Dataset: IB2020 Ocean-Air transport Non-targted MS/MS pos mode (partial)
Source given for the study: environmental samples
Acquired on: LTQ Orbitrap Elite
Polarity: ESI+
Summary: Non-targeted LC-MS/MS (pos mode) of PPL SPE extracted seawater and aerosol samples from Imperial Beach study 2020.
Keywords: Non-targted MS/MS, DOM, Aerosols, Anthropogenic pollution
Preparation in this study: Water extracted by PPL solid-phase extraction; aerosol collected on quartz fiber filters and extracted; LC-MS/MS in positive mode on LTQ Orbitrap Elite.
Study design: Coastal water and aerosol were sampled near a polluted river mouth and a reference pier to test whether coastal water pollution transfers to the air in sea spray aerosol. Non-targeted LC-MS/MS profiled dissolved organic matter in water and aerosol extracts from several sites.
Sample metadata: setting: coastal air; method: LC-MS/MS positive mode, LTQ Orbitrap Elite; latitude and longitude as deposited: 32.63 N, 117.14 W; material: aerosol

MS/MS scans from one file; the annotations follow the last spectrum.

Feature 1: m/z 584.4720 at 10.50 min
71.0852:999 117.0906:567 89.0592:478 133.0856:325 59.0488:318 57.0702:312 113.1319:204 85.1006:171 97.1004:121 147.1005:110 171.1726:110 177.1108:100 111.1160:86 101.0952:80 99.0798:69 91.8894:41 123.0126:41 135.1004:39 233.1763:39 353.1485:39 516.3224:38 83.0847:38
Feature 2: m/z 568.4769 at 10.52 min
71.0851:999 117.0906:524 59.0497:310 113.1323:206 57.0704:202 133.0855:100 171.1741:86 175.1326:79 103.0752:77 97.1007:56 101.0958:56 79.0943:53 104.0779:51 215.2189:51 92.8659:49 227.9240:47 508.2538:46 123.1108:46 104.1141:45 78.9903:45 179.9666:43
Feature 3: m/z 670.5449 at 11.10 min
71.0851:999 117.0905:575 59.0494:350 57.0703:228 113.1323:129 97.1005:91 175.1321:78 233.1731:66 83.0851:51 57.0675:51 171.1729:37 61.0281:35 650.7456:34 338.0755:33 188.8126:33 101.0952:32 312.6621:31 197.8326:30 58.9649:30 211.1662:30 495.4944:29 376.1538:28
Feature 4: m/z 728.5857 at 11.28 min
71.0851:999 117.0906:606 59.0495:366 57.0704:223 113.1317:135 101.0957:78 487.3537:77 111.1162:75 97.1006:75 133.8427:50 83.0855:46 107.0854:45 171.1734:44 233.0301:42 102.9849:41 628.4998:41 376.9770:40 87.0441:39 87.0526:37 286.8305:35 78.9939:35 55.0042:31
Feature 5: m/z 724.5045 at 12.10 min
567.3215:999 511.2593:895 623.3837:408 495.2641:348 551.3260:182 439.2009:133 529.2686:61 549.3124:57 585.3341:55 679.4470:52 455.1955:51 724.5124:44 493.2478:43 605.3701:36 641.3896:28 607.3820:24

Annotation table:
1 (584.4720): Ion C30H66NO9+, likely [M+NH4]+ of C30H62O9; structure open. Likely class: Organooxygen compounds.
Possible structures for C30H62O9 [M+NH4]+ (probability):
- CCCCCCCCOCC(C)OCC(C)OCC(C)OCC(C)OCC(C)OCC(C)OCCOCCO (in silico): 0.15
- other: 0.85
Annotated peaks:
- m/z 57.0702 C4H9+
- m/z 59.0488 C3H7O+
- m/z 71.0852 C5H11+
- m/z 85.1006 C6H13+
- m/z 89.0592 C4H9O2+
- m/z 97.1004 C7H13+
- m/z 99.0798 C6H11O+
- m/z 101.0952 C6H13O+
- m/z 111.1160 C8H15+
- m/z 113.1319 C8H17+
- m/z 117.0906 C6H13O2+
- m/z 133.0856 C6H13O3+
- m/z 147.1005 C7H15O3+
- m/z 177.1108 C8H17O4+
2 (568.4769): Ion C30H66NO8+, likely [M+NH4]+ of C30H62O8; structure open.
Annotated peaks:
- m/z 57.0704 C4H9+
- m/z 59.0497 C3H7O+
- m/z 71.0851 C5H11+
- m/z 97.1007 C7H13+
- m/z 101.0958 C6H13O+
- m/z 103.0752 C5H11O2+
- m/z 113.1323 C8H17+
- m/z 117.0906 C6H13O2+
- m/z 171.1741 C11H23O+
- m/z 175.1326 C9H19O3+
3 (670.5449): Ion C35H76NO10+, likely [M+NH4]+ of C35H72O10; structure open.
Possible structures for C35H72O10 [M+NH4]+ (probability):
- CCCCCCCCOCC(C)OCC(C)OCC(C)OCC(C)OCC(C)OCC(C)OCC(C)OCC(C)OCC(C)O (in silico): 0.16
- other: 0.84
Annotated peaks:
- m/z 57.0703 C4H9+
- m/z 59.0494 C3H7O+
- m/z 71.0851 C5H11+
- m/z 83.0851 C6H11+
- m/z 97.1005 C7H13+
- m/z 113.1323 C8H17+
- m/z 117.0905 C6H13O2+
- m/z 175.1321 C9H19O3+
4 (728.5857): Ion C38H82NO11+, likely [M+NH4]+ of C38H78O11; structure open.
Possible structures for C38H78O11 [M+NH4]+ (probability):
- CCCCCCCCOC(C)COC(C)COC(C)COC(C)COC(C)COC(C)COC(C)COC(C)COC(C)COC(C)CO: 0.14
- CCCCCCCCOCC(C)OCC(C)OCC(C)OCC(C)OCC(C)OCC(C)OCC(C)OCC(C)OCC(C)OCC(C)O (in silico): 0.09
- other: 0.77
Annotated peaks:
- m/z 57.0704 C4H9+
- m/z 59.0495 C3H7O+
- m/z 71.0851 C5H11+
- m/z 83.0855 C6H11+
- m/z 97.1006 C7H13+
- m/z 101.0957 C6H13O+
- m/z 107.0854 C8H11+
- m/z 111.1162 C8H15+
- m/z 113.1317 C8H17+
- m/z 117.0906 C6H13O2+
- m/z 171.1734 C11H23O+
5 (724.5045): No annotation.
